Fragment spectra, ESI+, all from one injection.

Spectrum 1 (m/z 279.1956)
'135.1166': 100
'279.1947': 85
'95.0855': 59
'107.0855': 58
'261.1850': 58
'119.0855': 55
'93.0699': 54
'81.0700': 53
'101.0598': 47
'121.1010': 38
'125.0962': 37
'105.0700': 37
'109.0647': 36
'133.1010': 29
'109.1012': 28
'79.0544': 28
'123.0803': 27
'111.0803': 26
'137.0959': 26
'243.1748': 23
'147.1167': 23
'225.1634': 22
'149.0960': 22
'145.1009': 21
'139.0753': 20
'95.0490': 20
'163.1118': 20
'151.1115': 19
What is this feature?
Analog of 1-methyl-4-(6-methylhept-5-en-2-yl)-2,3-dioxabicyclo[2.2.2]oct-5-ene (CC(C)=CCCC(C)C12C=CC(C)(CC1)OO2); mass difference +42.0106, +C2H2O. Ion C17H27O3+, neutral C17H26O3. Treat the relationship as a lead only. Elutes at 248 s.
Peaks: 79.0544 = C6H7+; 81.0700 = C6H9+ (C11H18O3 lost); 93.0699 = C7H9+ (C10H18O3 lost); 95.0490 = C6H7O+ (C11H20O2 lost); 95.0855 = C7H11+ (C10H16O3 lost); 101.0598 = C5H9O2+ (C12H18O lost); 105.0700 = C8H9+ (C9H18O3 lost); 107.0855 = C8H11+ (C9H16O3 lost); 109.0647 = C7H9O+ (C10H18O2 lost); 109.1012 = C8H13+ (C9H14O3 lost); 111.0803 = C7H11O+ (C10H16O2 lost); 119.0855 = C9H11+ (C8H16O3 lost); 121.1010 = C9H13+ (C8H14O3 lost); 123.0803 = C8H11O+ (C9H16O2 lost); 125.0962 = C8H13O+ (C9H14O2 lost); 133.1010 = C10H13+ (C7H14O3 lost); 135.1166 = C10H15+ (C7H12O3 lost); 137.0959 = C9H13O+ (C8H14O2 lost); 139.0753 = C8H11O2+ (C9H16O lost); 145.1009 = C11H13+ (C6H14O3 lost); 147.1167 = C11H15+ (C6H12O3 lost); 149.0960 = C10H13O+ (C7H14O2 lost); 151.1115 = C10H15O+ (C7H12O2 lost); 163.1118 = C11H15O+ (C6H12O2 lost); 243.1748 = C17H23O+ (2 H2O lost); 261.1850 = C17H25O2+ (H2O lost); 279.1947 = precursor

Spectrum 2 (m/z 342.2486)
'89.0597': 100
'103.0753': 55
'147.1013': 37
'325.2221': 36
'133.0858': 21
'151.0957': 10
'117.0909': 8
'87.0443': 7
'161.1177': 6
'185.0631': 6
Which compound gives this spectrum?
Ion C15H36NO7+, likely [M+NH4]+ of C15H32O7; structure open. Class: Organooxygen compounds. Elutes at 170 s.
Peaks: 87.0443 = C4H7O2+; 89.0597 = C4H9O2+; 103.0753 = C5H11O2+; 117.0909 = C6H13O2+; 133.0858 = C6H13O3+; 147.1013 = C7H15O3+ (C8H21NO4 lost); 151.0957 = C6H15O4+ (C9H21NO3 lost); 161.1177 = C8H17O3+ (C7H19NO4 lost); 325.2221 = C15H33O7+ (NH3 lost)

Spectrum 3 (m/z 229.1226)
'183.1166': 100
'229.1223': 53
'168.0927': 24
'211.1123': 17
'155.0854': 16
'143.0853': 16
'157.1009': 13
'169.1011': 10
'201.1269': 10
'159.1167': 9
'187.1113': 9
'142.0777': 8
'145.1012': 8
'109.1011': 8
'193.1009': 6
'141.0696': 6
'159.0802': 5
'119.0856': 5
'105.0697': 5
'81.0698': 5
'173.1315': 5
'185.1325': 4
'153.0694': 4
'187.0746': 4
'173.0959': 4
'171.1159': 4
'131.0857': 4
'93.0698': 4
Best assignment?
Ion formula C15H17O2+; adduct and structure open. Elutes at 206 s.
Peaks: 81.0698 = C6H9+ (C9H8O2 lost); 93.0698 = C7H9+ (C8H8O2 lost); 105.0697 = C8H9+ (C7H8O2 lost); 109.1011 = C8H13+ (C7H4O2 lost); 119.0856 = C9H11+ (C6H6O2 lost); 131.0857 = C10H11+ (C5H6O2 lost); 141.0696 = C11H9+ (C4H8O2 lost); 143.0853 = C11H11+ (C4H6O2 lost); 145.1012 = C11H13+ (C4H4O2 lost); 153.0694 = C12H9+ (C3H8O2 lost); 155.0854 = C12H11+ (C3H6O2 lost); 157.1009 = C12H13+ (C3H4O2 lost); 159.0802 = C11H11O+ (C4H6O lost); 159.1167 = C12H15+ (C3H2O2 lost); 168.0927 = C13H12+•; 169.1011 = C13H13+ (C2H4O2 lost); 171.1159 = C13H15+ (C2H2O2 lost); 173.0959 = C12H13O+ (C3H4O lost); 173.1315 = C13H17+ (C2O2 lost); 183.1166 = C14H15+ (CH2O2 lost); 185.1325 = C14H17+ (CO2 lost); 187.0746 = C12H11O2+ (C3H6 lost); 187.1113 = C13H15O+ (C2H2O lost); 193.1009 = C15H13+ (2 H2O lost); 201.1269 = C14H17O+ (CO lost); 211.1123 = C15H15O+ (H2O lost); 229.1223 = precursor

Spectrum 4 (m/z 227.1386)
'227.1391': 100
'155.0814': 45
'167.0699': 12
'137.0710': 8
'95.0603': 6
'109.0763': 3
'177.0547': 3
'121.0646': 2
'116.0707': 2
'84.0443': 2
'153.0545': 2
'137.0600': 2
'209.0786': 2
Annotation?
Ion formula C11H19N2O3+; adduct and structure open. Another ion of the same compound would help confirm this. Elutes at 35 s.
Peaks: 84.0443 = C4H6NO+ (C7H13NO2 lost); 95.0603 = C5H7N2+ (C6H12O3 lost); 109.0763 = C6H9N2+ (C5H10O3 lost); 116.0707 = C5H10NO2+ (C6H9NO lost); 121.0646 = C8H9O+ (C3H10N2O2 lost); 137.0600 = C8H9O2+ (C3H10N2O lost); 137.0710 = C7H9N2O+ (C4H10O2 lost); 153.0545 = C8H9O3+ (C3H10N2 lost); 155.0814 = C7H11N2O2+ (C4H8O lost); 167.0699 = C9H11O3+ (C2H8N2 lost); 227.1391 = precursor

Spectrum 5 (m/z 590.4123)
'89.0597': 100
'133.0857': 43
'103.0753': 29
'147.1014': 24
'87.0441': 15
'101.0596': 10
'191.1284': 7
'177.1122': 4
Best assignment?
Ion C27H60NO12+, likely [M+NH4]+ of C27H56O12; structure open. Class: Organooxygen compounds. Elutes at 220 s.
Peaks: 87.0441 = C4H7O2+; 89.0597 = C4H9O2+; 101.0596 = C5H9O2+; 103.0753 = C5H11O2+; 133.0857 = C6H13O3+; 147.1014 = C7H15O3+; 177.1122 = C8H17O4+; 191.1284 = C9H19O4+

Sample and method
Study organism: Homo sapiens
Mass spectrometer: Q Exactive
Extract: ethanol
Setting: house
Material: surface swab
Study: Homechem LCMS data
Keywords: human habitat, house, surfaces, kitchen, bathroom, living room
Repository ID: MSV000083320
